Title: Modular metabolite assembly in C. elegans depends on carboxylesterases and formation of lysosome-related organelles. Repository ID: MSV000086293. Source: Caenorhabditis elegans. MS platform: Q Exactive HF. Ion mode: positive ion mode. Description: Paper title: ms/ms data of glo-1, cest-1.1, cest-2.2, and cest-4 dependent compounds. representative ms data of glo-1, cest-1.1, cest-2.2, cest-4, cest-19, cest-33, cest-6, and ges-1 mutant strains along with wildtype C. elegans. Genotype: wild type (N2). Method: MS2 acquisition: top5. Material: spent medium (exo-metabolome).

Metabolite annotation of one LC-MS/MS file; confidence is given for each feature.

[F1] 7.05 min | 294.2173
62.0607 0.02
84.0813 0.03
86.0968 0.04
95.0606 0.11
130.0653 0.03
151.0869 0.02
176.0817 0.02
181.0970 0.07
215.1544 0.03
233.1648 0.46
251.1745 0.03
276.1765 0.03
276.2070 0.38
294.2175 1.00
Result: Composition C16H28N3O2+; not identified further. Estimated probability 0.96.
Fragment ions: m/z 62.0607 C2H8NO+; m/z 84.0813 C5H10N+; m/z 86.0968 C5H12N+; m/z 95.0606 C5H7N2+ loss of C11H21NO2; m/z 130.0653 C9H8N+ loss of C7H20N2O2; m/z 151.0869 C8H11N2O+ loss of C8H17NO; m/z 181.0970 C9H13N2O2+ loss of C7H15N; m/z 215.1544 C14H19N2+ loss of C2H9NO2; m/z 233.1648 C14H21N2O+ loss of C2H7NO; m/z 276.2070 C16H26N3O+ loss of H2O; m/z 294.2175 C16H28N3O2+ (precursor)

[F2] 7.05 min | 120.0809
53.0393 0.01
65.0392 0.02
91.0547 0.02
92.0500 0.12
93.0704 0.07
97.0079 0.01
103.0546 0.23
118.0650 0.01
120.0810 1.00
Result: Composition C8H10N+; not identified further. Estimated probability 1.00.
Fragment ions: m/z 65.0392 C5H5+ loss of C3H5N; m/z 91.0547 C7H7+ loss of CH3N; m/z 92.0500 C6H6N+ loss of C2H4; m/z 93.0704 C7H9+ loss of HCN; m/z 103.0546 C8H7+ loss of NH3; m/z 120.0810 C8H10N+ (precursor)

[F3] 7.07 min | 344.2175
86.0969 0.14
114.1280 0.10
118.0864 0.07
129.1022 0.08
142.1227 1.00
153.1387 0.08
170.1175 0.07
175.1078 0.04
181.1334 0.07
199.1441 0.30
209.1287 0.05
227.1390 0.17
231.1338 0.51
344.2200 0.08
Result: Composition C16H30N3O5+; not identified further. Estimated probability 0.96.
Fragment ions: m/z 86.0969 C5H12N+; m/z 114.1280 C7H16N+; m/z 118.0864 C5H12NO2+; m/z 129.1022 C6H13N2O+; m/z 142.1227 C8H16NO+; m/z 153.1387 C9H17N2+ loss of C7H13NO5; m/z 170.1175 C9H16NO2+ loss of C7H14N2O3; m/z 175.1078 C7H15N2O3+ loss of C9H15NO2; m/z 181.1334 C10H17N2O+ loss of C6H13NO4; m/z 199.1441 C10H19N2O2+ loss of C6H11NO3; m/z 209.1287 C11H17N2O2+ loss of C5H13NO3; m/z 227.1390 C11H19N2O3+ loss of C5H11NO2; m/z 231.1338 C10H19N2O4+ loss of C6H11NO; m/z 344.2200 C16H30N3O5+ (precursor)

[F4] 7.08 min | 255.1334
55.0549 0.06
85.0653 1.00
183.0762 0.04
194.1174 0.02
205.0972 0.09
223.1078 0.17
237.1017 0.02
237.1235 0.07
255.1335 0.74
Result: Ion formula probably C12H19N2O4+. Estimated probability 0.65.
Fragment ions: m/z 55.0549 C4H7+; m/z 85.0653 C5H9O+ loss of C7H10N2O3; m/z 205.0972 C11H13N2O2+ loss of CH6O2; m/z 223.1078 C11H15N2O3+ loss of CH4O; m/z 237.1235 C12H17N2O3+ loss of H2O; m/z 255.1335 C12H19N2O4+ (precursor)

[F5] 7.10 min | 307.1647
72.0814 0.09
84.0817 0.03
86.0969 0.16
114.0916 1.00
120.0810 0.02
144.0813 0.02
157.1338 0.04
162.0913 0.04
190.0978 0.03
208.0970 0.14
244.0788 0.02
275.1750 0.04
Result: Ion C16H23N2O4+, likely [M+H]+ of C16H22N2O4; structure open. Class: Carboxylic acids and derivatives. Estimated probability 0.98.
Fragment ions: m/z 72.0814 C4H10N+; m/z 86.0969 C5H12N+; m/z 114.0916 C6H12NO+ loss of C10H11NO3; m/z 162.0913 C10H12NO+ loss of C6H11NO3; m/z 208.0970 C11H14NO3+ loss of C5H9NO
Ranked candidates for C16H22N2O4 [M+H]+: Acetyl-valyl-phenylalanine, CC(=O)NC(C(=O)NC(Cc1ccccc1)C(=O)O)C(C)C (0.07); acetyl-phenylalanylvaline, CC(=O)NC(Cc1ccccc1)C(=O)NC(C(=O)O)C(C)C (0.06); other (0.87)

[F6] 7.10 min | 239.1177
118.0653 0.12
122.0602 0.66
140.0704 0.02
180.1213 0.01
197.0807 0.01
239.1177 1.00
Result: Composition C15H15N2O+; not identified further. Estimated probability 0.94.
Fragment ions: m/z 118.0653 C8H8N+ loss of C7H7NO; m/z 122.0602 C7H8NO+ loss of C8H7N; m/z 239.1177 C15H15N2O+ (precursor)

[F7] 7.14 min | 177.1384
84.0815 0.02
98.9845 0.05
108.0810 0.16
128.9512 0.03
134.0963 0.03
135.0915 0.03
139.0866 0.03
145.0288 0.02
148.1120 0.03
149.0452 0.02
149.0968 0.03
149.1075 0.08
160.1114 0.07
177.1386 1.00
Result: Ion C11H17N2+, likely [M+H]+ of C11H16N2; structure open. Estimated probability 0.92.
Fragment ions: m/z 84.0815 C5H10N+ loss of C6H7N; m/z 108.0810 C7H10N+ loss of C4H7N; m/z 134.0963 C9H12N+ loss of C2H5N; m/z 135.0915 C8H11N2+ loss of C3H6; m/z 148.1120 C10H14N+ loss of CH3N; m/z 149.1075 C9H13N2+ loss of C2H4; m/z 177.1386 C11H17N2+ (precursor)
Ranked candidates for C11H16N2 [M+H]+: 5,7-bis(prop-2-enyl)-2,3-dihydro-1H-1,4-diazepine, C=CCC1=CC(CC=C)=NCCN1 (0.16); 1-(2,6-dimethyl-4-pyridinyl)but-3-en-1-amine, C=CCC(N)c1cc(C)nc(C)c1 (0.06); 2,3,4,4a,5,5a,8,8a-octahydro-1H-pyrrolo[3,4-g]quinoline, C1=NCC2C=C3NCCCC3CC12 (0.05); other (0.73)

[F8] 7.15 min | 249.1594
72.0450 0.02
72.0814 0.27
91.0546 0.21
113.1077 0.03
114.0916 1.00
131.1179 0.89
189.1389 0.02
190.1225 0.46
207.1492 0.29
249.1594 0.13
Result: Composition C14H21N2O2+; not identified further. Class: Benzene and substituted derivatives. Estimated probability 1.00.
Fragment ions: m/z 72.0814 C4H10N+ loss of C10H11NO2; m/z 91.0546 C7H7+ loss of C7H14N2O2; m/z 114.0916 C6H12NO+ loss of C8H9NO; m/z 131.1179 C6H15N2O+ loss of C8H6O; m/z 190.1225 C12H16NO+ loss of C2H5NO; m/z 207.1492 C12H19N2O+ loss of C2H2O; m/z 249.1594 C14H21N2O2+ (precursor)

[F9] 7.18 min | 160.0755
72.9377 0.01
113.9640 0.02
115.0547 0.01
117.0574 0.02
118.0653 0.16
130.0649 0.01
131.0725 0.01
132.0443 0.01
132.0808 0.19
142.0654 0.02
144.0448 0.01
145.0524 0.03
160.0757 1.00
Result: Composition C10H10NO+; not identified further. Estimated probability 1.00.
Fragment ions: m/z 115.0547 C9H7+ loss of CH3NO; m/z 117.0574 C8H7N+•; m/z 118.0653 C8H8N+ loss of C2H2O; m/z 130.0649 C9H8N+ loss of CH2O; m/z 132.0443 C8H6NO+ loss of C2H4; m/z 132.0808 C9H10N+ loss of CO; m/z 142.0654 C10H8N+ loss of H2O; m/z 145.0524 C9H7NO+•; m/z 160.0757 C10H10NO+ (precursor)

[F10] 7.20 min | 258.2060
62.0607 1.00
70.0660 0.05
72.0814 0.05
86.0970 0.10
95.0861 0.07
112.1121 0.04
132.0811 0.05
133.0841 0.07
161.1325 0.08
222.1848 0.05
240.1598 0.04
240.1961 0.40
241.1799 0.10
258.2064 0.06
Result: Ion C14H28NO3+, likely [M+H]+ of C14H27NO3; structure open. Estimated probability 0.95.
Fragment ions: m/z 62.0607 C2H8NO+ loss of C12H20O2; m/z 70.0660 C4H8N+ loss of C10H20O3; m/z 72.0814 C4H10N+ loss of C10H18O3; m/z 86.0970 C5H12N+ loss of C9H16O3; m/z 95.0861 C7H11+ loss of C7H17NO3; m/z 112.1121 C7H14N+ loss of C7H14O3; m/z 132.0811 C9H10N+ loss of C5H18O3; m/z 161.1325 C12H17+ loss of C2H11NO3; m/z 240.1961 C14H26NO2+ loss of H2O; m/z 241.1799 C14H25O3+ loss of NH3; m/z 258.2064 C14H28NO3+ (precursor)
Ranked candidates for C14H27NO3 [M+H]+: CCC(=O)CCCCCCCCC(=O)NCCO (in silico) (0.15); CC(=O)CCCCCCCCCC(=O)NCCO (in silico) (0.04); other (0.81)

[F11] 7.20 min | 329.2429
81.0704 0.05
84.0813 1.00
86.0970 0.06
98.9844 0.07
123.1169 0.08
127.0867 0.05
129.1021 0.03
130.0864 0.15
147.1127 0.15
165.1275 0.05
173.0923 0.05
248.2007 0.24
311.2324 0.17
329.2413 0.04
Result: Ion C17H33N2O4+, likely [M+H]+ of C17H32N2O4; structure open. Class: Carboxylic acids and derivatives. Estimated probability 0.97.
Fragment ions: m/z 81.0704 C6H9+; m/z 84.0813 C5H10N+; m/z 86.0970 C5H12N+; m/z 123.1169 C9H15+; m/z 127.0867 C6H11N2O+; m/z 130.0864 C6H12NO2+ loss of C11H21NO2; m/z 147.1127 C6H15N2O2+ loss of C11H18O2; m/z 165.1275 C11H17O+ loss of C6H16N2O3; m/z 173.0923 C7H13N2O3+ loss of C10H20O; m/z 248.2007 C16H26NO+ loss of CH7NO3; m/z 329.2413 C17H33N2O4+ (precursor)

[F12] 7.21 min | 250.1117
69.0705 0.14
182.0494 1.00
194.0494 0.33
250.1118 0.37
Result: Ion C11H16N5S+, likely [M+H]+ of C11H15N5S; structure open. Estimated probability 0.99.
Fragment ions: m/z 69.0705 C5H9+ loss of C6H7N5S; m/z 182.0494 C6H8N5S+ loss of C5H8; m/z 194.0494 C7H8N5S+ loss of C4H8; m/z 250.1118 C11H16N5S+ (precursor)
Ranked candidates for C11H15N5S [M+H]+: N-(3-methylbut-2-enyl)-2-methylsulfanyl-7H-purin-6-amine, CSc1nc(NCC=C(C)C)c2[nH]cnc2n1 (0.37); other (0.63)

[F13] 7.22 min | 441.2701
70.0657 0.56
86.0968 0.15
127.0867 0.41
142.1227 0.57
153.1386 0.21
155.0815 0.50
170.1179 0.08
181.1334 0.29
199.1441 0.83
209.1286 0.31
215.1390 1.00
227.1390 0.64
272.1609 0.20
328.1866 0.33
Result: Ion C21H37N4O6+, likely [M+H]+ of C21H36N4O6; structure open. Estimated probability 0.98.
Fragment ions: m/z 70.0657 C4H8N+; m/z 86.0968 C5H12N+; m/z 127.0867 C6H11N2O+; m/z 142.1227 C8H16NO+; m/z 153.1386 C9H17N2+; m/z 155.0815 C7H11N2O2+; m/z 170.1179 C9H16NO2+; m/z 181.1334 C10H17N2O+; m/z 199.1441 C10H19N2O2+; m/z 209.1286 C11H17N2O2+; m/z 215.1390 C10H19N2O3+; m/z 227.1390 C11H19N2O3+; m/z 272.1609 C12H22N3O4+ loss of C9H15NO2

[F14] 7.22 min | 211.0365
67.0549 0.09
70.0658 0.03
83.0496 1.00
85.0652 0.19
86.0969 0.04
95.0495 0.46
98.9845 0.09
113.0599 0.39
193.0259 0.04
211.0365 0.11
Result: Composition C6H12O6P+; not identified further. Estimated probability 0.98.
Fragment ions: m/z 67.0549 C5H7+ loss of CH5O6P; m/z 83.0496 C5H7O+ loss of CH5O5P; m/z 85.0652 C5H9O+ loss of CH3O5P; m/z 95.0495 C6H7O+ loss of H5O5P; m/z 98.9845 H4O4P+ loss of C6H8O2; m/z 113.0599 C6H9O2+ loss of H3PO4; m/z 211.0365 C6H12O6P+ (precursor)
Ranked candidates for C6H11O6P [M+H]+: CC1OC2COP(=O)(O)OC2C1O (0.08); CC1(O)COC2COP(=O)(O)OC21 (0.08); other (0.84)

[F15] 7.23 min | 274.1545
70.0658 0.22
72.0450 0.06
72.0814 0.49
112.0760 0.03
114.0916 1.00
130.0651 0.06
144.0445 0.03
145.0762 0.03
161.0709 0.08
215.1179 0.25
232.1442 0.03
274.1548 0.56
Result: Ion formula probably C15H20N3O2+. Estimated probability 0.65.
Fragment ions: m/z 70.0658 C4H8N+; m/z 72.0450 C3H6NO+; m/z 72.0814 C4H10N+; m/z 114.0916 C6H12NO+ loss of C9H8N2O; m/z 130.0651 C9H8N+ loss of C6H12N2O2; m/z 161.0709 C9H9N2O+ loss of C6H11NO; m/z 215.1179 C13H15N2O+ loss of C2H5NO; m/z 274.1548 C15H20N3O2+ (precursor)

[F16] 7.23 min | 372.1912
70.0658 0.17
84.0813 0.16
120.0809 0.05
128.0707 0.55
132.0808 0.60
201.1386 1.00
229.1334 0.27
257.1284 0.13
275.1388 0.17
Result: Ion C20H26N3O4+, likely [M+H]+ of C20H25N3O4; structure open. Class: Carboxylic acids and derivatives. Estimated probability 0.95.
Fragment ions: m/z 70.0658 C4H8N+; m/z 84.0813 C5H10N+; m/z 120.0809 C8H10N+; m/z 128.0707 C6H10NO2+; m/z 132.0808 C9H10N+; m/z 201.1386 C13H17N2+ loss of C7H9NO4; m/z 229.1334 C14H17N2O+ loss of C6H9NO3; m/z 257.1284 C15H17N2O2+ loss of C5H9NO2

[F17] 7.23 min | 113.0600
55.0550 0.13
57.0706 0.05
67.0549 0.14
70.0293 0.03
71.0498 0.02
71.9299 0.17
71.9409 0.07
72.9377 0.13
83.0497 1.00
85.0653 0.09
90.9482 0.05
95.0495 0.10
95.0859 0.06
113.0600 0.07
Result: Composition C6H9O2+; not identified further. Estimated probability 0.97.
Fragment ions: m/z 55.0550 C4H7+ loss of C2H2O2; m/z 57.0706 C4H9+ loss of C2O2; m/z 67.0549 C5H7+ loss of CH2O2; m/z 83.0497 C5H7O+ loss of CH2O; m/z 85.0653 C5H9O+ loss of CO; m/z 95.0495 C6H7O+ loss of H2O; m/z 113.0600 C6H9O2+ (precursor)

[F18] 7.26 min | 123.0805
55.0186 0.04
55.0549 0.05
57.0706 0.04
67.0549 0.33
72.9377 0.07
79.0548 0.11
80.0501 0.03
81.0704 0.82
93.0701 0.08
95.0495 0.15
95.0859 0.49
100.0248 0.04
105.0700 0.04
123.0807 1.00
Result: Composition C8H11O+; not identified further. Class: Phenols. Estimated probability 1.00.
Fragment ions: m/z 55.0186 C3H3O+ loss of C5H8; m/z 55.0549 C4H7+ loss of C4H4O; m/z 57.0706 C4H9+ loss of C4H2O; m/z 67.0549 C5H7+ loss of C3H4O; m/z 79.0548 C6H7+ loss of C2H4O; m/z 81.0704 C6H9+ loss of C2H2O; m/z 93.0701 C7H9+ loss of CH2O; m/z 95.0495 C6H7O+ loss of C2H4; m/z 95.0859 C7H11+ loss of CO; m/z 105.0700 C8H9+ loss of H2O; m/z 123.0807 C8H11O+ (precursor)

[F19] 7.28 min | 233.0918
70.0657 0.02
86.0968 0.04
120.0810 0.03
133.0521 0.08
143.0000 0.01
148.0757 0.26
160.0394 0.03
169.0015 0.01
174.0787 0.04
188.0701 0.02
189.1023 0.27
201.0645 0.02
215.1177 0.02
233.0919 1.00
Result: Ion C12H13N2O3+, likely [M+H]+ of C12H12N2O3; structure open. Estimated probability 0.94.
Fragment ions: m/z 70.0657 C4H8N+ loss of C8H5NO3; m/z 120.0810 C8H10N+ loss of C4H3NO3; m/z 133.0521 C8H7NO+•; m/z 148.0757 C9H10NO+ loss of C3H3NO2; m/z 160.0394 C9H6NO2+ loss of C3H7NO; m/z 174.0787 C10H10N2O+•; m/z 189.1023 C11H13N2O+ loss of CO2; m/z 233.0919 C12H13N2O3+ (precursor)

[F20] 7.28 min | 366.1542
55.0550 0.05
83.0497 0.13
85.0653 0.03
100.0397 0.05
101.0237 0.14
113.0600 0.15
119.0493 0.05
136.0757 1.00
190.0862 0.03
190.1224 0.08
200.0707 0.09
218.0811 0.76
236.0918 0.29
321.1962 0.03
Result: Composition C18H24NO7+; not identified further. Estimated probability 0.97.
Fragment ions: m/z 55.0550 C4H7+; m/z 83.0497 C5H7O+; m/z 100.0397 C4H6NO2+; m/z 101.0237 C4H5O3+; m/z 113.0600 C6H9O2+; m/z 119.0493 C8H7O+; m/z 136.0757 C8H10NO+; m/z 190.1224 C12H16NO+ loss of C6H8O6; m/z 200.0707 C12H10NO2+ loss of C6H14O5; m/z 218.0811 C12H12NO3+ loss of C6H12O4; m/z 236.0918 C12H14NO4+ loss of C6H10O3
